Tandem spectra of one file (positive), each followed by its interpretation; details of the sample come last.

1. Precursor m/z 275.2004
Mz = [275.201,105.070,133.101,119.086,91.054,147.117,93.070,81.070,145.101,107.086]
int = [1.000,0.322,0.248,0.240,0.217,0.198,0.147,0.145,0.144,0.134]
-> The ion is C18H27O2+. Class: Fatty Acyls. Eluted at 11.7 min.
Peak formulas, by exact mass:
81.070: C6H9+
91.054: C7H7+
93.070: C7H9+
105.070: C8H9+
107.086: C8H11+
119.086: C9H11+
133.101: C10H13+
145.101: C11H13+
147.117: C11H15+
275.201: C18H27O2+ precursor

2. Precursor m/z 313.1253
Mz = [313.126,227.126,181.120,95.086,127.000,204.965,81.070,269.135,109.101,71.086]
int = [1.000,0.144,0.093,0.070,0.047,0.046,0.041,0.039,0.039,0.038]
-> Ion C13H22NaO7+, likely [M+Na]+ of C13H22O7; structure open. Eluted at 11.7 min.
Peak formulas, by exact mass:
71.086: C5H11+
81.070: C6H9+
95.086: C7H11+
109.101: C8H13+
127.000: C3H4NaO4+
181.120: C9H18NaO2+
227.126: C10H20NaO4+ (C3H2O3 lost)
313.126: C13H22NaO7+ precursor

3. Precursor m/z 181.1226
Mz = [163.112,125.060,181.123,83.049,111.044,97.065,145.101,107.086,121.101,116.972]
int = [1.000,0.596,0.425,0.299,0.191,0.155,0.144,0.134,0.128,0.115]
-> The ion is C11H17O2+. Eluted at 11.6 min.
Peak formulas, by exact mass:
83.049: C5H7O+ (C6H10O lost)
97.065: C6H9O+ (C5H8O lost)
107.086: C8H11+ (C3H6O2 lost)
111.044: C6H7O2+ (C5H10 lost)
121.101: C9H13+ (C2H4O2 lost)
125.060: C7H9O2+ (C4H8 lost)
145.101: C11H13+ (2 H2O lost)
163.112: C11H15O+ (H2O lost)
181.123: C11H17O2+ precursor

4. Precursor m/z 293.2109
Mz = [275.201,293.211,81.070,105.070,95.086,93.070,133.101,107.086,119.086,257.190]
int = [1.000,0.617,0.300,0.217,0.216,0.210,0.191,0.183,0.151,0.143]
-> The ion is C18H29O3+. Eluted at 11.8 min.
Peak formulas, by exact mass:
81.070: C6H9+
93.070: C7H9+
95.086: C7H11+
105.070: C8H9+
107.086: C8H11+
119.086: C9H11+
133.101: C10H13+
257.190: C18H25O+ (2 H2O lost)
275.201: C18H27O2+ (H2O lost)
293.211: C18H29O3+ precursor
Possible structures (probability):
FA 18:4+1O, CCC=CCC1C(=O)C=CC1CCCCCCCC(=O)O as [M+H]+ (0.10)
8-(3-hydroxy-5-oxo-2-pent-2-enylcyclopentyl)octanoic acid, CCC=CCC1C(O)CC(=O)C1CCCCCCCC(=O)O as [M+H-H2O]+ (0.03)
other (0.87)

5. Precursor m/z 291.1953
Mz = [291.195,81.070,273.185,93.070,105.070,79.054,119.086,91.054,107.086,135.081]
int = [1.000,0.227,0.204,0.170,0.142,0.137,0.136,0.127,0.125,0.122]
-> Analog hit: FA 18:4+1O | CCC=CCC1C(=O)C=CC1CCCCCCCC(=O)O | [M+H-H2O]+ | delta +15.9949 | +O. (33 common, 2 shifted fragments) Ion formula C18H27O3+. Likely change: an extra oxygen (hydroxylated or oxidized form). Treat the relationship as a lead only. Eluted at 11.6 min.
Peak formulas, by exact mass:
79.054: C6H7+
81.070: C6H9+
91.054: C7H7+
93.070: C7H9+
105.070: C8H9+
107.086: C8H11+
119.086: C9H11+
135.081: C9H11O+
273.185: C18H25O2+ (H2O lost)
291.195: C18H27O3+ precursor

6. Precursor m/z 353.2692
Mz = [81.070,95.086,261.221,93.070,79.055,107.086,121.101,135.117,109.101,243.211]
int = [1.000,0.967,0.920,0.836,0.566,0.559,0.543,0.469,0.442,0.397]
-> The ion is C21H37O4+. Class: Fatty Acyls. Eluted at 11.7 min.
Peak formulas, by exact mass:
79.055: C6H7+
81.070: C6H9+
93.070: C7H9+
95.086: C7H11+
107.086: C8H11+
109.101: C8H13+
121.101: C9H13+
135.117: C10H15+
243.211: C18H27+
261.221: C18H29O+ (C3H8O3 lost)

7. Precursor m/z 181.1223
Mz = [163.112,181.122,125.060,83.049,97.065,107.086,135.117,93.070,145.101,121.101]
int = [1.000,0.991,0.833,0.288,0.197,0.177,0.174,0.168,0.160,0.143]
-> Ion C11H17O2+, likely [M+H]+ of C11H16O2; structure open. Eluted at 11.8 min.
Peak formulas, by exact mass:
83.049: C5H7O+ (C6H10O lost)
93.070: C7H9+ (C4H8O2 lost)
97.065: C6H9O+ (C5H8O lost)
107.086: C8H11+ (C3H6O2 lost)
121.101: C9H13+ (C2H4O2 lost)
125.060: C7H9O2+ (C4H8 lost)
135.117: C10H15+ (CH2O2 lost)
145.101: C11H13+ (2 H2O lost)
163.112: C11H15O+ (H2O lost)
181.122: C11H17O2+ precursor
Possible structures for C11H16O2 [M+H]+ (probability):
3-methyl-1-(7-oxabicyclo[2.2.1]heptan-2-yl)but-2-en-1-one, CC(C)=CC(=O)C1CC2CCC1O2 (0.10)
2,2-dimethyl-5,6,7,8-tetrahydro-3H-chromen-4-one, CC1(C)CC(=O)C2=C(CCCC2)O1 (0.06)
CC(C)=CC(=O)CC1CCCC1=O (in silico) (0.03)
other (0.81)

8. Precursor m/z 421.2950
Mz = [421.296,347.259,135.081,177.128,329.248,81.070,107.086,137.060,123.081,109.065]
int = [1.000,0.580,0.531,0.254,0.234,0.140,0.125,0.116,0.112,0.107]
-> Ion formula probably C25H41O5+. Eluted at 11.7 min.
Peak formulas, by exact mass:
81.070: C6H9+
107.086: C8H11+
109.065: C7H9O+
123.081: C8H11O+
135.081: C9H11O+
137.060: C8H9O2+
177.128: C12H17O+
329.248: C22H33O2+ (C3H8O3 lost)
347.259: C22H35O3+ (C3H6O2 lost)
421.296: C25H41O5+ precursor

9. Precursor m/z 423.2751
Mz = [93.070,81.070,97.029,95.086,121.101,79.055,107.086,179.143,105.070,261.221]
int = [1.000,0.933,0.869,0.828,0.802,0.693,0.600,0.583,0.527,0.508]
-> The ion is C24H39O6+. Eluted at 11.6 min.
Peak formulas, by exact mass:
79.055: C6H7+
81.070: C6H9+
93.070: C7H9+
95.086: C7H11+
97.029: C5H5O2+
105.070: C8H9+
107.086: C8H11+
121.101: C9H13+
179.143: C12H19O+
261.221: C18H29O+

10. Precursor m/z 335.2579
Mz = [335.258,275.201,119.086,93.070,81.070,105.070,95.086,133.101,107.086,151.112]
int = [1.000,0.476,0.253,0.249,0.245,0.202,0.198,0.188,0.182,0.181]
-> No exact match. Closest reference: FA 18:2;O3 ([M+H-2H2O]+ 293.2111), shifted by +42.0470 (+C3H6). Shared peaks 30, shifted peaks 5. Ion formula C21H35O3+. Reads as C3H6 more (longer chain). The link is tentative. Eluted at 11.7 min.
Peak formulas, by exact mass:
81.070: C6H9+
93.070: C7H9+
95.086: C7H11+
105.070: C8H9+
107.086: C8H11+
119.086: C9H11+
133.101: C10H13+
151.112: C10H15O+
275.201: C18H27O2+ (C3H8O lost)
335.258: C21H35O3+ precursor

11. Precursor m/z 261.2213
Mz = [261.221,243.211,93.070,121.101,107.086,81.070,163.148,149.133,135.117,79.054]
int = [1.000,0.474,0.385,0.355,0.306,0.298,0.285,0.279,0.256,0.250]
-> The ion is C18H29O+. Eluted at 11.8 min.
Peak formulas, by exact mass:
79.054: C6H7+
81.070: C6H9+
93.070: C7H9+
107.086: C8H11+
121.101: C9H13+
135.117: C10H15+
149.133: C11H17+
163.148: C12H19+ (C6H10O lost)
243.211: C18H27+ (H2O lost)
261.221: C18H29O+ precursor

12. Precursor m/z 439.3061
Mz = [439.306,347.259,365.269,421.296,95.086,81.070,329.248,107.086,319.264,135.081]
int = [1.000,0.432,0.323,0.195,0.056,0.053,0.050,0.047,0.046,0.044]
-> The ion is C25H43O6+. Eluted at 11.7 min.
Peak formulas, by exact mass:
81.070: C6H9+
95.086: C7H11+
107.086: C8H11+
135.081: C9H11O+
319.264: C21H35O2+
329.248: C22H33O2+
347.259: C22H35O3+ (C3H8O3 lost)
365.269: C22H37O4+ (C3H6O2 lost)
421.296: C25H41O5+ (H2O lost)
439.306: C25H43O6+ precursor

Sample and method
Organism listed for the study: Solanum lycopersicum
Instrument: Q Exactive
Study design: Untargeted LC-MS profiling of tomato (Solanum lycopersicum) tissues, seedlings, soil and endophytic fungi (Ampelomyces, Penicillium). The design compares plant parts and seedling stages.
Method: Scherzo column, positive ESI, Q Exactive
Material: soil
Extract: methanol-water (1:1)
Study: Tomato Endophyte Positive Mode
Tags: Tomato, Endophyte
